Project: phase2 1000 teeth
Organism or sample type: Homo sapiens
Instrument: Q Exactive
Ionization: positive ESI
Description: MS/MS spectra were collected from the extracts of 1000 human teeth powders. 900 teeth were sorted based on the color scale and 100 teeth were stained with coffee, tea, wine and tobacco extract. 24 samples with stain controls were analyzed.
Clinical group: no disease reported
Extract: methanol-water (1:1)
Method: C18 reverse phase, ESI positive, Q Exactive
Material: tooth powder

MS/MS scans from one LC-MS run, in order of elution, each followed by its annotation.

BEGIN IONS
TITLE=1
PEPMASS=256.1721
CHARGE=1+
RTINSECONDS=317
238.162 999 C14H24NS+ (H2O lost)
256.172 328 C14H26NOS+ precursor
126.037 104 C6H8NS+
112.021 69 C5H6NS+
214.158 56
168.083 48 C9H14NS+ (C5H12O lost)
END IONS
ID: Ion C14H26NOS+, likely [M+H]+ of C14H25NOS; structure open. Class: Azoles.

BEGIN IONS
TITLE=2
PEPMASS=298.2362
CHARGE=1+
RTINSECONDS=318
141.127 999 C9H17O+
119.085 963 C9H11+
81.070 942 C6H9+
97.101 858 C7H13+
83.086 604 C6H11+
245.226 597
95.085 594 C7H11+
123.117 567 C9H15+
263.237 559
109.101 537 C8H13+
111.117 437 C8H15+
107.085 395 C8H11+
133.101 340 C10H13+
281.247 327
253.252 279
161.132 251 C12H17+
147.116 222 C11H15+
163.133 216 C8H19O3+
121.101 204 C9H13+
125.132 173 C9H17+
135.116 173 C10H15+
149.132 165 C11H17+
END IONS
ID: Ion formula C17H32NO3+; adduct and structure open.

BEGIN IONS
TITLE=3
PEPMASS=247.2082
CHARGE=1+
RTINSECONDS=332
247.208 999 C14H31OS+ precursor
79.021 335 C2H7OS+
85.101 135 C6H13+
124.087 16
END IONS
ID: Ion formula C14H31OS+; adduct and structure open.

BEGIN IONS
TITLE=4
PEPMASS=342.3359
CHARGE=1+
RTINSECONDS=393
282.315 999 C19H40N+ (C2H4O2 lost)
324.325 394 C21H42NO+ (H2O lost)
268.299 110 C18H38N+ (C3H6O2 lost)
97.101 103 C7H13+
342.340 87
83.086 77 C6H11+
111.116 63 C8H15+
END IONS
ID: Ion C21H44NO2+, likely [M+H]+ of C21H43NO2; structure open.

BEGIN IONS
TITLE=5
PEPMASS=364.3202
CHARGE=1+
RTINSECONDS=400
364.320 999 C23H42NO2+ precursor
346.310 663 C23H40NO+ (H2O lost)
112.075 120 C6H10NO+
100.076 86 C5H10NO+
136.076 64 C8H10NO+
318.315 57 C22H40N+ (CH2O2 lost)
84.081 48 C5H10N+
95.085 39 C7H11+
124.075 36 C7H10NO+
81.070 35 C6H9+
END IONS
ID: Ion C23H42NO2+, likely [M+H]+ of C23H41NO2; structure open.
Structure candidates for C23H41NO2 [M+H]+, most likely first: 4-heptadec-15-enoylazepan-2-one, CC=CCCCCCCCCCCCCCC(=O)C1CCCNC(=O)C1 (23%); CCCCCCCCC=CCCCCCCCC(=O)C1CCCNC1=O (in silico) (13%); none of these (64%)

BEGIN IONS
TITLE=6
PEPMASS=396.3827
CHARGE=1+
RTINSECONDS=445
378.372 999 C25H48NO+ (H2O lost)
396.383 130 C25H50NO2+ precursor
210.185 101 C13H24NO+
196.169 84 C12H22NO+
224.201 76 C14H26NO+
322.310 62 C21H40NO+ (C4H10O lost)
238.216 52 C15H28NO+
END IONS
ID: Ion C25H50NO2+, likely [M+H]+ of C25H49NO2; structure open.
